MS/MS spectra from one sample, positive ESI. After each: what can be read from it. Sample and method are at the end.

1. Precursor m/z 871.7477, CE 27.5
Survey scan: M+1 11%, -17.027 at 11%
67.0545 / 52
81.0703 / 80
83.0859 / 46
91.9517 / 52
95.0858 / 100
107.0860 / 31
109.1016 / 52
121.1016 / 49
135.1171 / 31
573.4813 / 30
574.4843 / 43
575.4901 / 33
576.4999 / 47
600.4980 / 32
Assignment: Ion formula C54H99N2O6+; adduct and structure open. This ion alone may not settle the call. (p = 0.91). Eluted at 19.4 min.
Fragment ions: 67.0545 C5H7+ | 81.0703 C6H9+ | 83.0859 C6H11+ | 95.0858 C7H11+ | 107.0860 C8H11+ | 109.1016 C8H13+ | 121.1016 C9H13+ | 135.1171 C10H15+ | 573.4813 C32H65N2O6+ | 574.4843 C36H64NO4+ | 575.4901 C36H65NO4+• | 576.4999 C36H66NO4+ | 600.4980 C38H66NO4+

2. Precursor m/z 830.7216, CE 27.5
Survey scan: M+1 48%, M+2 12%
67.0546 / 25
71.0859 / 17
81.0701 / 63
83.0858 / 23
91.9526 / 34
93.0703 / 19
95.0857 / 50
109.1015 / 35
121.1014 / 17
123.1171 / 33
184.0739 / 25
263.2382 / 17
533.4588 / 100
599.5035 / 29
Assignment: Level 3: TG 49:4 | C52H92O6 | [M+NH4]+. Eluted at 19.4 min.
Fragment ions: 67.0546 C5H7+ | 71.0859 C5H11+ | 81.0701 C6H9+ | 83.0858 C6H11+ | 93.0703 C7H9+ | 95.0857 C7H11+ | 109.1015 C8H13+ | 121.1014 C9H13+ | 123.1171 C9H15+ | 263.2382 C18H31O+ | 533.4588 C34H61O4+ | 599.5035 C39H67O4+

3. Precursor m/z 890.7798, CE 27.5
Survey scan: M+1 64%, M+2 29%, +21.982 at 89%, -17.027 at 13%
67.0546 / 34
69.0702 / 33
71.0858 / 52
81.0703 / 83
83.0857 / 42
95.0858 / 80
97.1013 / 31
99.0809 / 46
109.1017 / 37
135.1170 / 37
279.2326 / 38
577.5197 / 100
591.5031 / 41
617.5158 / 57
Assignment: Ion C55H104NO7+, likely [M+NH4]+ of C55H100O7; structure open. Class: Glycerolipids. (p = 0.95). Eluted at 19.3 min.
Fragment ions: 67.0546 C5H7+ | 69.0702 C5H9+ | 71.0858 C5H11+ | 81.0703 C6H9+ | 83.0857 C6H11+ | 95.0858 C7H11+ | 97.1013 C7H13+ | 99.0809 C6H11O+ | 109.1017 C8H13+ | 135.1170 C10H15+ | 279.2326 C18H31O2+ | 577.5197 C37H69O4+ | 591.5031 C37H67O5+ | 617.5158 C39H69O5+

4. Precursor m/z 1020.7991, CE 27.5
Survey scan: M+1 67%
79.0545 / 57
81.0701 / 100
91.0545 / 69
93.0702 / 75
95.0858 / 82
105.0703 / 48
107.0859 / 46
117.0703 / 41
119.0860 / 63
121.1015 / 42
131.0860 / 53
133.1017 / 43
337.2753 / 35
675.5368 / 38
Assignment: Ion C67H106NO6+, likely [M+NH4]+ of C67H102O6; structure open. Class: Glycerolipids. (p = 0.93). Eluted at 19.3 min.
Fragment ions: 79.0545 C6H7+ | 81.0701 C6H9+ | 91.0545 C7H7+ | 93.0702 C7H9+ | 95.0858 C7H11+ | 105.0703 C8H9+ | 107.0859 C8H11+ | 117.0703 C9H9+ | 119.0860 C9H11+ | 121.1015 C9H13+ | 131.0860 C10H11+ | 133.1017 C10H13+ | 337.2753 C21H37O3+ | 675.5368 C45H71O4+

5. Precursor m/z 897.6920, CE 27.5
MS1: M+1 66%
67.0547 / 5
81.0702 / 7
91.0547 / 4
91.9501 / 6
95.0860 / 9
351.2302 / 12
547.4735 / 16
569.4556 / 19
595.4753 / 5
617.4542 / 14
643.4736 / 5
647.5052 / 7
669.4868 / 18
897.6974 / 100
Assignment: Ion C57H94NaO6+, likely [M+Na]+ of C57H94O6; structure open. (p = 0.94). Eluted at 19.2 min.
Fragment ions: 67.0547 C5H7+ | 81.0702 C6H9+ | 91.0547 C7H7+ | 95.0860 C7H11+ | 351.2302 C22H32NaO2+ | 669.4868 C43H66NaO4+ | 897.6974 precursor

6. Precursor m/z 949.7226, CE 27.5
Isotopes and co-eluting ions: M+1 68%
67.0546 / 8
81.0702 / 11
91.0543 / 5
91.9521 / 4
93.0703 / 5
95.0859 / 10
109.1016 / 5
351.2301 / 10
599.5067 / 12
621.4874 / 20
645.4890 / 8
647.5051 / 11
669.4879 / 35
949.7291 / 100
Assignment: Ion C61H98NaO6+, likely [M+Na]+ of C61H98O6; structure open. (p = 0.94). Eluted at 19.3 min.
Fragment ions: 67.0546 C5H7+ | 81.0702 C6H9+ | 91.0543 C7H7+ | 93.0703 C7H9+ | 95.0859 C7H11+ | 109.1016 C8H13+ | 351.2301 C22H32NaO2+ | 949.7291 precursor

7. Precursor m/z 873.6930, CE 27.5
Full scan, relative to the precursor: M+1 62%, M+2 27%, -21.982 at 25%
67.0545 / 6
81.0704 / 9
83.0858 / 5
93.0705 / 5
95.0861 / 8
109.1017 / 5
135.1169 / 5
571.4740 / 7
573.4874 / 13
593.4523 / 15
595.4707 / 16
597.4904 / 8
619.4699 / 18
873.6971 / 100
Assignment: Ion formula probably C55H94NaO6+. Eluted at 19.4 min.
Fragment ions: 67.0545 C5H7+ | 81.0704 C6H9+ | 83.0858 C6H11+ | 93.0705 C7H9+ | 95.0861 C7H11+ | 109.1017 C8H13+ | 135.1169 C10H15+ | 593.4523 C37H62NaO4+ | 873.6971 precursor

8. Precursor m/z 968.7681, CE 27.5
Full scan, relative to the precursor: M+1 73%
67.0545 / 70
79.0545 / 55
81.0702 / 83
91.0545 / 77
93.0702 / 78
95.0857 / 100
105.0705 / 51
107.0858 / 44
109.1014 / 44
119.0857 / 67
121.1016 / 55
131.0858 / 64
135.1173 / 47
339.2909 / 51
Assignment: Ion formula C63H102NO6+; adduct and structure open. (p = 1.00). Eluted at 19.4 min.
Fragment ions: 67.0545 C5H7+ | 79.0545 C6H7+ | 81.0702 C6H9+ | 91.0545 C7H7+ | 93.0702 C7H9+ | 95.0857 C7H11+ | 105.0705 C8H9+ | 107.0858 C8H11+ | 109.1014 C8H13+ | 119.0857 C9H11+ | 121.1016 C9H13+ | 131.0858 C10H11+ | 135.1173 C10H15+ | 339.2909 C21H39O3+

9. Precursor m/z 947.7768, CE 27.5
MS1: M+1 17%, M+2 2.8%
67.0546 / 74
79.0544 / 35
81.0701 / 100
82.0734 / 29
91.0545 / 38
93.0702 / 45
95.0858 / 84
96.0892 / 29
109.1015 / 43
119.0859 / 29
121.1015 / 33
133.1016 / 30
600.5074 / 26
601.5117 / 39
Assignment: Ion formula C60H103N2O6+; adduct and structure open. This ion alone may not settle the call. (p = 0.95). Eluted at 19.4 min.
Fragment ions: 67.0546 C5H7+ | 79.0544 C6H7+ | 81.0701 C6H9+ | 91.0545 C7H7+ | 93.0702 C7H9+ | 95.0858 C7H11+ | 109.1015 C8H13+ | 119.0859 C9H11+ | 121.1015 C9H13+ | 133.1016 C10H13+ | 601.5117 C41H65N2O+

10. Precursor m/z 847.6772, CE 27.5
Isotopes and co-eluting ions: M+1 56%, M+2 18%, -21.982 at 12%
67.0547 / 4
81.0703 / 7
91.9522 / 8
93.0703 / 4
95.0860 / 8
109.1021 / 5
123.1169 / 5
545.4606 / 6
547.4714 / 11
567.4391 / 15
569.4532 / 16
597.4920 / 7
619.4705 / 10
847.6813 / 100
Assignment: Ion C53H92NaO6+, likely [M+Na]+ of C53H92O6; structure open. (p = 0.95). Eluted at 19.2 min.
Fragment ions: 67.0547 C5H7+ | 81.0703 C6H9+ | 93.0703 C7H9+ | 95.0860 C7H11+ | 109.1021 C8H13+ | 123.1169 C9H15+ | 545.4606 C35H61O4+ | 569.4532 C35H62NaO4+ | 597.4920 C39H65O4+ | 619.4705 C39H64NaO4+ | 847.6813 precursor

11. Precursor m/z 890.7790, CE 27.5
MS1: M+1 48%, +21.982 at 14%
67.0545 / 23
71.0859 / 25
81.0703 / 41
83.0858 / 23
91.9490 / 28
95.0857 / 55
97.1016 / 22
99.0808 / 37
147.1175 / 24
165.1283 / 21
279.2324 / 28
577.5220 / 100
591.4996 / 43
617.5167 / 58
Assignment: Ion formula probably C55H104NO7+. Eluted at 19.0 min.
Fragment ions: 67.0545 C5H7+ | 71.0859 C5H11+ | 81.0703 C6H9+ | 83.0858 C6H11+ | 95.0857 C7H11+ | 97.1016 C7H13+ | 99.0808 C6H11O+ | 147.1175 C11H15+ | 165.1283 C11H17O+ | 279.2324 C18H31O2+ | 577.5220 C37H69O4+ | 591.4996 C37H67O5+ | 617.5167 C39H69O5+

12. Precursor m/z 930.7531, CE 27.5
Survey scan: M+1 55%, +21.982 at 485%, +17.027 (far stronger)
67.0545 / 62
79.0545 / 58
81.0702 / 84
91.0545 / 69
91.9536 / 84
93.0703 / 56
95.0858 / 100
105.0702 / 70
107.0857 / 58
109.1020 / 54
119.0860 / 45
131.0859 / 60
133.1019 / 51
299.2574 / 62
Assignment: Ion formula C60H100NO6+; adduct and structure open. Class: Glycerolipids. (p = 0.93). Eluted at 19.4 min.
Fragment ions: 67.0545 C5H7+ | 79.0545 C6H7+ | 81.0702 C6H9+ | 91.0545 C7H7+ | 93.0703 C7H9+ | 95.0858 C7H11+ | 105.0702 C8H9+ | 107.0857 C8H11+ | 109.1020 C8H13+ | 119.0860 C9H11+ | 131.0859 C10H11+ | 133.1019 C10H13+ | 299.2574 C18H35O3+

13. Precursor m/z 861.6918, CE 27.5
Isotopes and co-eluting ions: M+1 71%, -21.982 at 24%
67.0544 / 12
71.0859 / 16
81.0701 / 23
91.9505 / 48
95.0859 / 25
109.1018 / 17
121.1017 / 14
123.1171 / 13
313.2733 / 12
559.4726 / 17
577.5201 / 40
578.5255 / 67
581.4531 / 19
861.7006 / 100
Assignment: Ion formula probably C54H94NaO6+. Eluted at 19.5 min.
Fragment ions: 67.0544 C5H7+ | 71.0859 C5H11+ | 81.0701 C6H9+ | 95.0859 C7H11+ | 109.1018 C8H13+ | 121.1017 C9H13+ | 123.1171 C9H15+ | 313.2733 C19H37O3+ | 581.4531 C36H62NaO4+ | 861.7006 precursor

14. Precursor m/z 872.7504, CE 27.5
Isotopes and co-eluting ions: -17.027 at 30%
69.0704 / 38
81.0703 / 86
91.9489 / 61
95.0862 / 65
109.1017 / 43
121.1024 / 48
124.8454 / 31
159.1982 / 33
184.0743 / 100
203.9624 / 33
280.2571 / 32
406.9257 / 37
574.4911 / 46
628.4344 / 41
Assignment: [M+H]+ of PC O-43:1, C51H102NO7P (rule-based lipid annotation). Eluted at 19.5 min.
Fragment ions: 69.0704 C5H9+ | 81.0703 C6H9+ | 95.0862 C7H11+ | 109.1017 C8H13+ | 121.1024 C9H13+ | 184.0743 C5H15NO4P+

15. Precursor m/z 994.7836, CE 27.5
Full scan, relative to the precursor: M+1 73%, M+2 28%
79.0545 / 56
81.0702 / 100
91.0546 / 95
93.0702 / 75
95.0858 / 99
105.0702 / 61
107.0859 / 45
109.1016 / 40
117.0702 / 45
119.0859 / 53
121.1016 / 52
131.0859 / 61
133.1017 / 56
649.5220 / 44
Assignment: Lipid: TG 62:13 (C65H100O6, [M+NH4]+). Eluted at 19.3 min.
Fragment ions: 79.0545 C6H7+ | 81.0702 C6H9+ | 91.0546 C7H7+ | 93.0702 C7H9+ | 95.0858 C7H11+ | 105.0702 C8H9+ | 107.0859 C8H11+ | 109.1016 C8H13+ | 117.0702 C9H9+ | 119.0859 C9H11+ | 121.1016 C9H13+ | 131.0859 C10H11+ | 133.1017 C10H13+ | 649.5220 C43H69O4+

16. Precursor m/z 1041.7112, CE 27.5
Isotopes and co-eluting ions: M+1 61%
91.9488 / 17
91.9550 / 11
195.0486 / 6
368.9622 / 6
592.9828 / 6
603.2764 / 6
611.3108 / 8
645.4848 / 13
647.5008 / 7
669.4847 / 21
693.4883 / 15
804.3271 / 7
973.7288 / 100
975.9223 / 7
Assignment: Not annotated. Eluted at 19.1 min.

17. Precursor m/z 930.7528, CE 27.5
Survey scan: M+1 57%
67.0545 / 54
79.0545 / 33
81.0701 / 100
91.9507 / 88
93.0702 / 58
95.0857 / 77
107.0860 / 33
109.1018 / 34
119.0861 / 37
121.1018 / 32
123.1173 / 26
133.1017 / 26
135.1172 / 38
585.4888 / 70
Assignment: Ion formula probably C60H100NO6+. Eluted at 19.0 min.
Fragment ions: 67.0545 C5H7+ | 79.0545 C6H7+ | 81.0701 C6H9+ | 93.0702 C7H9+ | 95.0857 C7H11+ | 107.0860 C8H11+ | 109.1018 C8H13+ | 119.0861 C9H11+ | 121.1018 C9H13+ | 123.1173 C9H15+ | 133.1017 C10H13+ | 135.1172 C10H15+ | 585.4888 C38H65O4+

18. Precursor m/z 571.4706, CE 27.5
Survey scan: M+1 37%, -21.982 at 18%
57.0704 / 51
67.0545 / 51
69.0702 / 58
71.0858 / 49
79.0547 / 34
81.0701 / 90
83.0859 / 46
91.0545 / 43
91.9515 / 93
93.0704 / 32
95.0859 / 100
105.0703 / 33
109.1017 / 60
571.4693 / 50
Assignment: Ion formula C37H63O4+; adduct and structure open. (p = 0.99). Eluted at 19.5 min.
Fragment ions: 57.0704 C4H9+ | 67.0545 C5H7+ | 69.0702 C5H9+ | 71.0858 C5H11+ | 79.0547 C6H7+ | 81.0701 C6H9+ | 83.0859 C6H11+ | 91.0545 C7H7+ | 93.0704 C7H9+ | 95.0859 C7H11+ | 105.0703 C8H9+ | 109.1017 C8H13+ | 571.4693 precursor

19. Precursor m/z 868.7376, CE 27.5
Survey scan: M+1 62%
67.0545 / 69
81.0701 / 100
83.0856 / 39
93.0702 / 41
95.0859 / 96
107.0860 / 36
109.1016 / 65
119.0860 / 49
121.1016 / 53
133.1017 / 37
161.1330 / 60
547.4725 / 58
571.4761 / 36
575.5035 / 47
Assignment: Ion C55H98NO6+, likely [M+NH4]+ of C55H94O6; structure open. Class: Glycerolipids. (p = 0.96). Eluted at 19.5 min.
Fragment ions: 67.0545 C5H7+ | 81.0701 C6H9+ | 83.0856 C6H11+ | 93.0702 C7H9+ | 95.0859 C7H11+ | 107.0860 C8H11+ | 109.1016 C8H13+ | 119.0860 C9H11+ | 121.1016 C9H13+ | 133.1017 C10H13+ | 161.1330 C12H17+ | 547.4725 C35H63O4+ | 571.4761 C37H63O4+ | 575.5035 C37H67O4+

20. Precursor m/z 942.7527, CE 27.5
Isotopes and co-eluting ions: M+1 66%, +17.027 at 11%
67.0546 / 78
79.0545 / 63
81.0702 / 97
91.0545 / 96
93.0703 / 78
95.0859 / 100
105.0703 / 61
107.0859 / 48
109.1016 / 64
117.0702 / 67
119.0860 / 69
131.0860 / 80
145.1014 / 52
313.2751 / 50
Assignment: Ion formula C61H100NO6+; adduct and structure open. (p = 1.00). Eluted at 19.2 min.
Fragment ions: 67.0546 C5H7+ | 79.0545 C6H7+ | 81.0702 C6H9+ | 91.0545 C7H7+ | 93.0703 C7H9+ | 95.0859 C7H11+ | 105.0703 C8H9+ | 107.0859 C8H11+ | 109.1016 C8H13+ | 117.0702 C9H9+ | 119.0860 C9H11+ | 131.0860 C10H11+ | 145.1014 C11H13+ | 313.2751 C19H37O3+

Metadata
Organism: Mus musculus
Instrument: Thermo Q Exactive Orbitrap
Material: blood plasma
Medium: control diet
Treatment: vehicle
This injection: sample source: Plasma; diet: ctrl; chromatography: Reversed phase; Thermo Acclaim C30 (150 x 2.1mm,3um)
Data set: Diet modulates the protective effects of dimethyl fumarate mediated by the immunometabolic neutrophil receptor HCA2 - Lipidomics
